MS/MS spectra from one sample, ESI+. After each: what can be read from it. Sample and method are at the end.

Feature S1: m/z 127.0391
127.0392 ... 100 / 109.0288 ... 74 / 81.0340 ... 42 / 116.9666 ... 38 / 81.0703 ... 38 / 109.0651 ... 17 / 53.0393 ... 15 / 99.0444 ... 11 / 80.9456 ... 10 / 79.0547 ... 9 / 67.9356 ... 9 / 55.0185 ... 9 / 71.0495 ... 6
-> Ion formula C6H7O3+; adduct and structure open. RT 54 s.
Assigned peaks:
m/z 127.0392 C6H7O3+ (precursor)
m/z 109.0288 C6H5O2+ (H2O lost)
m/z 99.0444 C5H7O2+ (CO lost)
m/z 81.0340 C5H5O+ (CH2O2 lost)
m/z 71.0495 C4H7O+ (C2O2 lost)
m/z 55.0185 C3H3O+ (C3H4O2 lost)
m/z 53.0393 C4H5+ (C2H2O3 lost)

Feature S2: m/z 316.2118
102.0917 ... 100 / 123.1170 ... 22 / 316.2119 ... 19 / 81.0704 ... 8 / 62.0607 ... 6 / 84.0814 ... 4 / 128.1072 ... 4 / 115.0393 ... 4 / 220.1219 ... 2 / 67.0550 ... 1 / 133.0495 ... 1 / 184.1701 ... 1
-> C16H30NO5+; most likely C16H29NO5 as [M+H]+. No structure assigned. RT 45 s.
Chance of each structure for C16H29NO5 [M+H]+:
COC(=O)CCC(=O)OCCN1C(C)(C)CC(O)CC1(C)C (0.11)
CC1(C)CC(OC(=O)CCCC(=O)O)CC(C)(C)N1CCO (in silico) (0.03)
COC(=O)CCC(=O)OC1CC(C)(C)N(CCO)C(C)(C)C1 (in silico) (0.03)
none of these (0.83)
Assigned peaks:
m/z 316.2119 C16H30NO5+ (precursor)
m/z 123.1170 C9H15+
m/z 102.0917 C5H12NO+
m/z 84.0814 C5H10N+
m/z 81.0704 C6H9+
m/z 62.0607 C2H8NO+

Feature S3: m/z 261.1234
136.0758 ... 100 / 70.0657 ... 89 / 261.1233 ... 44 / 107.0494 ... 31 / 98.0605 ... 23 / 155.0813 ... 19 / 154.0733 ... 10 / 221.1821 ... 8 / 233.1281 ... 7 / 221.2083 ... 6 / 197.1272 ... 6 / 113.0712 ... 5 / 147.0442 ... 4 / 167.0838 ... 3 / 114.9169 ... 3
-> Level 2: cyclo(tyrosyl-prolyl) | C14H16N2O3 | [M+H]+ | O=C1C(Cc2ccc(O)cc2)N=C(O)C2CCCN12. RT 42 s.
Assigned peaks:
m/z 261.1233 C14H17N2O3+ (precursor)
m/z 155.0813 C7H11N2O2+
m/z 147.0442 C9H7O2+
m/z 136.0758 C8H10NO+ tyrosine immonium
m/z 113.0712 C5H9N2O+
m/z 107.0494 C7H7O+ hydroxybenzyl
m/z 98.0605 C5H8NO+
m/z 70.0657 C4H8N+ pyrrolinium (proline/pyrrolidine immonium)

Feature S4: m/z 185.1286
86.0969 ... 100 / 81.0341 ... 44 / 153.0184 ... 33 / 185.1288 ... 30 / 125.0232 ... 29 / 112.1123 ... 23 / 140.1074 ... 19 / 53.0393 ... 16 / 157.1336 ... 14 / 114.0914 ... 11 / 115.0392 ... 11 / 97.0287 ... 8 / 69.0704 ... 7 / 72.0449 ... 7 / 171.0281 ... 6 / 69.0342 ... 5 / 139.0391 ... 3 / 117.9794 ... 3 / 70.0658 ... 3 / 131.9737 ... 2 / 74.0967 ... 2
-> Ion formula C9H17N2O2+; adduct and structure open. RT 54 s.
Chance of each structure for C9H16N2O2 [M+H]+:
3-methyl-6-(2-methylpropyl)piperazine-2,5-dione, CC(C)CC1NC(=O)C(C)NC1=O (0.13)
3-[(2S)-Butan-2-yl]-6-methylpiperazine-2,5-dione, CCC(C)C1NC(=O)C(C)NC1=O (0.05)
none of these (0.82)
Assigned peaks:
m/z 185.1288 C9H17N2O2+ (precursor)
m/z 157.1336 C8H17N2O+ (CO lost)
m/z 140.1074 C8H14NO+ (CH3NO lost)
m/z 114.0914 C6H12NO+ (C3H5NO lost)
m/z 112.1123 C7H14N+ (C2H3NO2 lost)
m/z 97.0287 C5H5O2+ (C4H12N2 lost)
m/z 86.0969 C5H12N+ (C4H5NO2 lost)
m/z 81.0341 C5H5O+
m/z 72.0449 C3H6NO+
m/z 69.0704 C5H9+
m/z 69.0342 C4H5O+
m/z 53.0393 C4H5+

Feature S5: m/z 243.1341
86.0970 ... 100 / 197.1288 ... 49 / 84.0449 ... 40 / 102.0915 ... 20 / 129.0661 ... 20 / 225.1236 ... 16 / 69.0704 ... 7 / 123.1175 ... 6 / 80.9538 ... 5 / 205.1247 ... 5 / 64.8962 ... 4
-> C11H19N2O4+; most likely C11H18N2O4 as [M+H]+. No structure assigned. RT 48 s.
Chance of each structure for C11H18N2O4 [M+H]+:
3-(5-butan-2-yl-3,6-dioxopiperazin-2-yl)propanoic acid, CCC(C)C1NC(=O)C(CCC(=O)O)NC1=O (0.07)
PyroglutamylIsoleucine, CCC(C)C(NC(=O)C1CCC(=O)N1)C(=O)O (0.06)
Pyroglutamylleucine, CC(C)CC(NC(=O)C1CCC(=O)N1)C(=O)O (0.05)
none of these (0.82)
Assigned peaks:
m/z 225.1236 C11H17N2O3+ (H2O lost)
m/z 197.1288 C10H17N2O2+ (CH2O2 lost)
m/z 129.0661 C5H9N2O2+
m/z 123.1175 C9H15+
m/z 102.0915 C5H12NO+
m/z 86.0970 C5H12N+
m/z 84.0449 C4H6NO+
m/z 69.0704 C5H9+

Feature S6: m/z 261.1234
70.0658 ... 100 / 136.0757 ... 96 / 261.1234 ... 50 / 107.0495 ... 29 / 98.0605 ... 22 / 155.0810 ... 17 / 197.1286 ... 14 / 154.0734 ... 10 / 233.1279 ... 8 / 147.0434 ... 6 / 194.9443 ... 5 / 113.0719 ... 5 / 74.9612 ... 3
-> Level 2: cyclo(tyrosyl-prolyl) | C14H16N2O3 | [M+H]+ | O=C1C(Cc2ccc(O)cc2)N=C(O)C2CCCN12. RT 47 s.
Assigned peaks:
m/z 261.1234 C14H17N2O3+ (precursor)
m/z 154.0734 C7H10N2O2+•
m/z 136.0757 C8H10NO+ tyrosine immonium
m/z 113.0719 C5H9N2O+
m/z 107.0495 C7H7O+ hydroxybenzyl
m/z 98.0605 C5H8NO+
m/z 70.0658 C4H8N+ pyrrolinium (proline/pyrrolidine immonium)

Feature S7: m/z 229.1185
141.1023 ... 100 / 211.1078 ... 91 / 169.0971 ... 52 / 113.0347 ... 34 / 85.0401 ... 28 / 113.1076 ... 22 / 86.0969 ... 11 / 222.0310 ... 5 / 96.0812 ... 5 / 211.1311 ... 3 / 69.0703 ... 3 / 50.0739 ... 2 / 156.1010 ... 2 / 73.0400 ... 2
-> C10H17N2O4+; most likely C10H16N2O4 as [M+H]+. No structure assigned. Class: Carboxylic acids and derivatives. RT 48 s.
Chance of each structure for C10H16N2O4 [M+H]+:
CC(C)CC1NC(=O)C(CC(=O)O)NC1=O (0.17)
2-(5-butan-2-yl-3,6-dioxopiperazin-2-yl)acetic acid, CCC(C)C1NC(=O)C(CC(=O)O)NC1=O (in silico) (0.04)
none of these (0.79)
Assigned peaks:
m/z 211.1078 C10H15N2O3+ (H2O lost)
m/z 169.0971 C8H13N2O2+ (C2H4O2 lost)
m/z 141.1023 C7H13N2O+ (C3H4O3 lost)
m/z 113.1076 C6H13N2+
m/z 113.0347 C4H5N2O2+
m/z 96.0812 C6H10N+
m/z 86.0969 C5H12N+
m/z 85.0401 C3H5N2O+

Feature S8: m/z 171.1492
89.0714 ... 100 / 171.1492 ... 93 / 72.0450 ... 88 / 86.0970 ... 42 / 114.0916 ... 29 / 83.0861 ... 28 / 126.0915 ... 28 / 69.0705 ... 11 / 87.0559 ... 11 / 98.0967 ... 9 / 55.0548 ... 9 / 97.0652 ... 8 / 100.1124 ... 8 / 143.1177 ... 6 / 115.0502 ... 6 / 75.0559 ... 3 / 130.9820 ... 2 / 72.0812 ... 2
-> C9H19N2O+; most likely C9H18N2O as [M+H]+. No structure assigned. RT 45 s.
Chance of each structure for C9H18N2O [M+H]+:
3-Cyclohexyl-1,1-dimethylurea, CN(C)C(=O)NC1CCCCC1 (0.37)
none of these (0.63)
Assigned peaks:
m/z 171.1492 C9H19N2O+ (precursor)
m/z 143.1177 C7H15N2O+ (C2H4 lost)
m/z 126.0915 C7H12NO+ (C2H7N lost)
m/z 114.0916 C6H12NO+ (C3H7N lost)
m/z 100.1124 C6H14N+ (C3H5NO lost)
m/z 98.0967 C6H12N+ (C3H7NO lost)
m/z 97.0652 C6H9O+ (C3H10N2 lost)
m/z 89.0714 C3H9N2O+ (C6H10 lost)
m/z 87.0559 C3H7N2O+ (C6H12 lost)
m/z 86.0970 C5H12N+ (C4H7NO lost)
m/z 83.0861 C6H11+ (C3H8N2O lost)
m/z 72.0450 C3H6NO+ (C6H13N lost)
m/z 69.0705 C5H9+
m/z 55.0548 C4H7+

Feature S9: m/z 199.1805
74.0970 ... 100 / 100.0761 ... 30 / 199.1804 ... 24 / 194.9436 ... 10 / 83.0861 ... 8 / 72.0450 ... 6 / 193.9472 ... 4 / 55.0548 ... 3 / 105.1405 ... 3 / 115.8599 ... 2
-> C11H23N2O+; most likely C11H22N2O as [M+H]+. No structure assigned. Class: Organic carbonic acids and derivatives. RT 43 s.
Chance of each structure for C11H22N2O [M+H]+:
3-cyclohexyl-1,1-diethylurea, CCN(CC)C(=O)NC1CCCCC1 (0.20)
none of these (0.80)
Assigned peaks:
m/z 199.1804 C11H23N2O+ (precursor)
m/z 100.0761 C5H10NO+ (C6H13N lost)
m/z 83.0861 C6H11+
m/z 74.0970 C4H12N+
m/z 72.0450 C3H6NO+

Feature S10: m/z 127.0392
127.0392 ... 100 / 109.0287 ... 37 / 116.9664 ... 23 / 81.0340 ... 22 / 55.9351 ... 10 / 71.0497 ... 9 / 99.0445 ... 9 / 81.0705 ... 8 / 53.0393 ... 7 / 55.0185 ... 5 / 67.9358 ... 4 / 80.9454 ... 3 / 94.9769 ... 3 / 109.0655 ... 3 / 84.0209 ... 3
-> Ion formula C6H7O3+; adduct and structure open. RT 43 s.
Assigned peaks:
m/z 127.0392 C6H7O3+ (precursor)
m/z 109.0287 C6H5O2+ (H2O lost)
m/z 99.0445 C5H7O2+ (CO lost)
m/z 81.0340 C5H5O+ (CH2O2 lost)
m/z 71.0497 C4H7O+ (C2O2 lost)
m/z 55.0185 C3H3O+ (C3H4O2 lost)
m/z 53.0393 C4H5+ (C2H2O3 lost)

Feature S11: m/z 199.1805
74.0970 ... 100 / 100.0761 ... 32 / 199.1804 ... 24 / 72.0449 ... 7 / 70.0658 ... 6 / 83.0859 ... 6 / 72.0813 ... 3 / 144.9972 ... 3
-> C11H23N2O+; most likely C11H22N2O as [M+H]+. No structure assigned. RT 38 s.
Chance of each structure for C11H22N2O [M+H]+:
3-cyclohexyl-1,1-diethylurea, CCN(CC)C(=O)NC1CCCCC1 (0.20)
none of these (0.80)
Assigned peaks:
m/z 199.1804 C11H23N2O+ (precursor)
m/z 100.0761 C5H10NO+ (C6H13N lost)
m/z 83.0859 C6H11+
m/z 74.0970 C4H12N+
m/z 72.0449 C3H6NO+
m/z 70.0658 C4H8N+

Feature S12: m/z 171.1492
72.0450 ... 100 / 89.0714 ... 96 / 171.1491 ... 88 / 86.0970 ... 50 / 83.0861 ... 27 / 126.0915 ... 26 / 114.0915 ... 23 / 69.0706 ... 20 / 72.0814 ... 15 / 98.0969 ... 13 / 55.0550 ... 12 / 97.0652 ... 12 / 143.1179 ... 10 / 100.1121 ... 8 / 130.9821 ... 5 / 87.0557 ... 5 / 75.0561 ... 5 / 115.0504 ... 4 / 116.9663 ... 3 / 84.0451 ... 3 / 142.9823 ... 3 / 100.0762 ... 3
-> C9H19N2O+; most likely C9H18N2O as [M+H]+. No structure assigned. RT 40 s.
Chance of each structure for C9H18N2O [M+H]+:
3-Cyclohexyl-1,1-dimethylurea, CN(C)C(=O)NC1CCCCC1 (0.37)
none of these (0.63)
Assigned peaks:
m/z 171.1491 C9H19N2O+ (precursor)
m/z 143.1179 C7H15N2O+ (C2H4 lost)
m/z 126.0915 C7H12NO+ (C2H7N lost)
m/z 114.0915 C6H12NO+ (C3H7N lost)
m/z 100.1121 C6H14N+ (C3H5NO lost)
m/z 98.0969 C6H12N+ (C3H7NO lost)
m/z 97.0652 C6H9O+ (C3H10N2 lost)
m/z 89.0714 C3H9N2O+ (C6H10 lost)
m/z 87.0557 C3H7N2O+ (C6H12 lost)
m/z 86.0970 C5H12N+ (C4H7NO lost)
m/z 83.0861 C6H11+ (C3H8N2O lost)
m/z 75.0561 C2H7N2O+ (C7H12 lost)
m/z 72.0814 C4H10N+ (C5H9NO lost)
m/z 72.0450 C3H6NO+ (C6H13N lost)
m/z 69.0706 C5H9+
m/z 55.0550 C4H7+

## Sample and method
Listed for the study as a whole: Botrytis cinerea, Bacillus subtilis
MS platform: Q Exactive HF
Method: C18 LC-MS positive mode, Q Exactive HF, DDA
Data set: Botrytis-Bacillus - Interaction
Repository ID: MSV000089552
